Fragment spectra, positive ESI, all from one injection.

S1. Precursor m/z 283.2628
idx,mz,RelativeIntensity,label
1,79.054,166,
2,81.070,911,
3,83.086,984,
4,85.101,680,
5,93.070,416,
6,95.086,1000,C7H11+
7,97.065,370,C6H9O+
8,97.101,868,C7H13+
9,107.086,462,C8H11+
10,109.101,616,C8H13+
11,111.080,299,C7H11O+
12,111.117,363,C8H15+
13,121.101,628,
14,123.117,302,
15,125.096,337,C8H13O+
16,135.044,174,
17,135.117,761,
18,137.133,182,C10H17+
19,139.112,342,C9H15O+
20,149.133,574,C11H17+
21,153.127,285,C10H17O+
22,163.148,423,
23,167.143,204,C11H19O+
24,177.164,268,
25,191.179,204,
26,247.242,621,C18H31+
27,248.246,176,
28,265.252,338,C18H33O+
Annotation: Level 3: C18H34O2 | [M+H]+ | FA 18:1 or isomer. Compound class: fatty acid. tR 6.5 min.

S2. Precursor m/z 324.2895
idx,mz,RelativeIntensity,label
1,81.070,890,C6H9+
2,83.086,748,C6H11+
3,85.101,717,C6H13+
4,93.070,388,C7H9+
5,95.086,1000,C7H11+
6,97.065,320,C6H9O+
7,97.101,703,C7H13+
8,107.086,390,C8H11+
9,109.101,602,C8H13+
10,111.080,244,C7H11O+
11,111.117,283,C8H15+
12,121.065,426,C8H9O+
13,121.101,637,
14,123.117,346,
15,125.096,295,C8H13O+
16,135.117,687,
17,139.112,361,C9H15O+
18,149.132,562,C11H17+
19,153.127,327,C10H17O+
20,163.148,424,C12H19+
21,167.143,237,C11H19O+
22,177.164,266,C13H21+
23,183.102,893,
24,247.242,935,C18H31+
25,248.245,225,
26,265.252,845,C18H33O+
27,266.255,220,
28,324.290,527,C20H38NO2+ precursor
Annotation: Composition C20H38NO2+; not identified further. tR 6.5 min.

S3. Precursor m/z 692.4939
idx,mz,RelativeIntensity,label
1,85.101,247,C6H13+
2,87.044,228,C4H7O2+
3,89.060,1000,C4H9O2+
4,90.063,30,
5,119.087,43,
6,121.065,169,C8H9O+
7,131.070,75,C6H11O3+
8,133.086,715,C6H13O3+
9,134.089,46,
10,135.081,46,C9H11O+
11,147.080,101,C10H11O+
12,149.096,30,C10H13O+
13,163.112,40,C11H15O+
14,165.091,124,C10H13O2+
15,175.099,50,
16,177.112,199,C8H17O4+
17,191.107,32,C12H15O2+
18,209.117,41,C12H17O3+
19,261.221,236,
20,262.224,58,
21,305.247,288,C20H33O2+
22,306.250,71,
23,349.274,45,C22H37O3+
24,447.347,65,
25,675.468,73,C36H67O11+
26,676.472,35,
27,692.494,71,C36H70NO11+ precursor
Annotation: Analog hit: Nonoxynol-9 | CCCCCCCCCc1ccc(OCCOCCOCCOCCOCCOCCOCCOCCOCCO)cc1 | [M+NH4]+ | delta +58.0419 | +C3H6O. So [M+NH4]+ of C36H66O11. The link is tentative. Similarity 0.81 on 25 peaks. tR 6.5 min.

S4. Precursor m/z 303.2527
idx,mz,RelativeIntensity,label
1,75.044,45,C3H7O2+
2,81.070,522,C6H9+
3,82.073,34,
4,83.086,220,C6H11+
5,85.101,670,C6H13+
6,86.105,53,
7,89.060,55,
8,91.054,101,
9,95.086,999,C7H11+
10,96.089,95,
11,97.101,249,C7H13+
12,99.080,31,
13,103.075,45,
14,109.101,528,C8H13+
15,110.105,55,
16,111.117,194,C8H15+
17,123.117,252,
18,124.120,35,
19,137.132,142,C10H17+
20,147.117,31,
21,151.148,34,
22,193.195,56,C14H25+
23,211.206,438,C14H27O+
24,212.210,90,
25,212.238,49,
26,229.216,152,C14H29O2+
27,285.242,1000,C17H33O3+
28,286.245,258,
Annotation: Level 3: C17H34O4 | [M+H]+ | MG 14:0 or isomer. Class: monoacylglycerol. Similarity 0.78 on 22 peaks. tR 6.5 min.

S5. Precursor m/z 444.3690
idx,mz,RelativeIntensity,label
1,85.029,1000,C4H5O2+
2,86.032,45,
3,103.039,38,
4,144.102,46,C7H14NO2+
5,145.050,89,C6H9O4+
6,444.369,761,C25H50NO5+ precursor
Annotation: acylcarnitine; CAR 18:0;O; C25H49NO5; [M+H]+. The places of the oxygens and of any double bond are not determined. tR 6.5 min.

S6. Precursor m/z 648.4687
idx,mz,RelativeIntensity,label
1,85.101,250,C6H13+
2,87.044,182,C4H7O2+
3,89.060,1000,
4,90.063,45,
5,121.065,221,C8H9O+
6,131.070,78,C6H11O3+
7,133.086,825,
8,134.090,48,
9,147.081,104,C10H11O+
10,163.112,44,C11H15O+
11,165.091,149,C10H13O2+
12,175.096,45,C8H15O4+
13,177.112,246,
14,191.106,42,C12H15O2+
15,209.117,74,C12H17O3+
16,221.138,42,
17,261.221,234,C18H29O+
18,262.225,56,
19,264.268,111,
20,305.247,348,C20H33O2+
21,306.250,85,
22,345.237,41,
23,349.274,71,C22H37O3+
24,447.347,70,
25,491.285,62,C24H43O10+
26,631.442,132,C34H63O10+
27,632.445,68,
28,648.469,70,C34H66NO10+ precursor
Annotation: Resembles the [M+NH4]+ spectrum of Nonoxynol-9 (CCCCCCCCCc1ccc(OCCOCCOCCOCCOCCOCCOCCOCCOCCO)cc1, m/z 634.4525); the precursor differs by +CH2. Formula C34H62O10, [M+NH4]+. Suggests one more CH2 (methylated form or homolog). Treat the relationship as a lead only. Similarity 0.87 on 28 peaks. tR 6.6 min.

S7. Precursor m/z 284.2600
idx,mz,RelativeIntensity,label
1,75.064,447,
2,79.054,48,C6H7+
3,81.070,544,C6H9+
4,83.086,275,C6H11+
5,85.101,518,C6H13+
6,93.070,70,C7H9+
7,95.086,1000,C7H11+
8,96.089,67,
9,97.065,52,C6H9O+
10,97.101,289,C7H13+
11,107.086,59,C8H11+
12,109.101,501,C8H13+
13,110.105,58,
14,111.117,212,C8H15+
15,121.101,88,
16,123.117,272,
17,135.044,198,
18,135.117,82,
19,137.132,126,C10H17+
20,149.132,73,C11H17+
21,211.206,297,C14H27O+
22,212.209,81,
23,229.217,62,C14H29O2+
24,231.215,81,
25,247.243,46,
26,249.222,75,C17H29O+
27,266.253,85,
28,284.258,575,C17H34NO2+ precursor
Annotation: Composition C17H34NO2+; not identified further. tR 6.6 min.

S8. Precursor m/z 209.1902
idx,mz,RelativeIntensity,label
1,79.054,114,C6H7+
2,81.070,368,C6H9+
3,83.086,363,C6H11+
4,85.065,70,C5H9O+
5,93.070,268,C7H9+
6,95.086,571,C7H11+
7,96.089,48,
8,97.065,174,C6H9O+
9,97.101,255,C7H13+
10,99.080,82,C6H11O+
11,107.086,306,C8H11+
12,109.101,495,C8H13+
13,110.105,54,
14,111.080,198,C7H11O+
15,111.117,190,C8H15+
16,113.096,52,C7H13O+
17,121.101,593,
18,122.105,72,
19,123.117,155,
20,125.096,102,C8H13O+
21,135.117,629,
22,136.120,82,
23,137.132,55,C10H17+
24,139.112,77,C9H15O+
25,149.133,236,C11H17+
26,191.179,1000,C14H23+
27,192.183,191,
28,209.190,895,C14H25O+ precursor
Annotation: Composition C14H25O+; not identified further. Class: Fatty Acyls. tR 6.6 min.

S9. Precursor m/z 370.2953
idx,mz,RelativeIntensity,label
1,81.070,53,C6H9+
2,85.028,31,
3,85.101,181,C6H13+
4,89.060,403,
5,93.070,95,C7H9+
6,95.049,37,
7,95.086,56,C7H11+
8,109.101,32,
9,119.086,49,C9H11+
10,120.058,75,
11,121.065,877,C8H9O+
12,122.068,80,
13,123.117,56,
14,124.087,40,
15,133.086,252,
16,139.075,96,C8H11O2+
17,147.080,53,C10H11O+
18,165.091,616,C10H13O2+
19,166.094,80,
20,183.102,33,
21,209.117,49,
22,227.128,1000,C12H19O4+
23,228.131,161,
24,329.207,50,
25,331.224,34,
26,340.321,47,
27,370.298,44,C21H40NO4+ precursor
Annotation: Likely formula C21H36O4 ([M+NH4]+, ion C21H40NO4+). tR 6.6 min.
Structure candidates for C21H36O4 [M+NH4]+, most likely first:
- CCCCCCC(C)(C)c1ccc(OCCOCCOCCO)cc1 (29%)
- none of these (71%)

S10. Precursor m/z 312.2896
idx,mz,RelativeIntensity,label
1,79.054,73,C6H7+
2,81.070,327,C6H9+
3,83.086,273,C6H11+
4,85.101,78,C6H13+
5,93.070,134,C7H9+
6,95.086,401,C7H11+
7,97.065,70,C6H9O+
8,97.101,218,C7H13+
9,99.081,57,C6H11O+
10,107.086,129,C8H11+
11,109.101,205,C8H13+
12,111.117,62,C8H15+
13,119.086,58,C9H11+
14,121.101,245,
15,123.117,88,
16,135.044,339,
17,135.117,172,
18,136.047,152,
19,137.133,62,C10H17+
20,149.132,89,C11H17+
21,161.096,154,
22,162.100,117,
23,261.221,59,
24,279.231,178,
25,293.248,64,
26,294.284,143,
27,295.267,187,
28,312.290,1000,C19H38NO2+ precursor
Annotation: Composition C19H38NO2+; not identified further. tR 6.6 min.

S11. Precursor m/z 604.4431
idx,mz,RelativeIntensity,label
1,85.101,244,C6H13+
2,87.044,137,C4H7O2+
3,89.060,1000,
4,90.063,45,
5,121.065,274,C8H9O+
6,131.070,57,C6H11O3+
7,133.086,767,
8,134.089,55,
9,147.080,118,C10H11O+
10,149.096,46,C10H13O+
11,163.112,38,C11H15O+
12,165.091,212,C10H13O2+
13,177.112,229,
14,191.107,37,C12H15O2+
15,209.117,94,C12H17O3+
16,221.138,40,
17,261.221,243,C18H29O+
18,262.224,55,
19,305.247,372,C20H33O2+
20,306.250,88,
21,321.240,73,
22,349.274,76,
23,447.257,141,
24,447.346,75,
25,448.263,42,
26,587.416,189,C32H59O9+
27,588.419,69,
28,604.444,68,C32H62NO9+ precursor
Annotation: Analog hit: Nonoxynol-9 | CCCCCCCCCc1ccc(OCCOCCOCCOCCOCCOCCOCCOCCOCCO)cc1 | [M+NH4]+ | delta -30.0106 | -CH2O. Formula C32H58O9, [M+NH4]+. The scaffold is a hypothesis. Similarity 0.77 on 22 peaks. tR 6.6 min.

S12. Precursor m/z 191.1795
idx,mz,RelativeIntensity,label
1,79.054,148,C6H7+
2,81.070,212,C6H9+
3,83.086,57,C6H11+
4,91.055,23,
5,93.070,337,C7H9+
6,94.074,26,
7,95.086,326,C7H11+
8,96.089,31,
9,97.101,45,C7H13+
10,105.071,26,
11,107.086,349,C8H11+
12,108.090,38,
13,109.101,323,C8H13+
14,110.106,30,
15,121.101,562,
16,122.105,57,
17,123.117,85,
18,128.019,32,
19,133.065,40,
20,133.101,32,C10H13+
21,135.117,609,
22,136.120,90,
23,149.133,253,C11H17+
24,150.136,34,
25,163.148,40,C12H19+
26,165.064,77,
27,175.151,22,
28,191.179,1000,C14H23+ precursor
Annotation: Composition C14H23+; not identified further. tR 6.6 min.

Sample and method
Listed for the study as a whole: Homo sapiens, Propionibacterium acnes
Mass spectrometer: Q Exactive
Preparation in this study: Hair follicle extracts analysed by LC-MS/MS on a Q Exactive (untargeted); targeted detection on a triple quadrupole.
Project: hair follicles propimycin detection
Tags: skin, hair follicles, antibiotics, propimycin, cyclic peptide
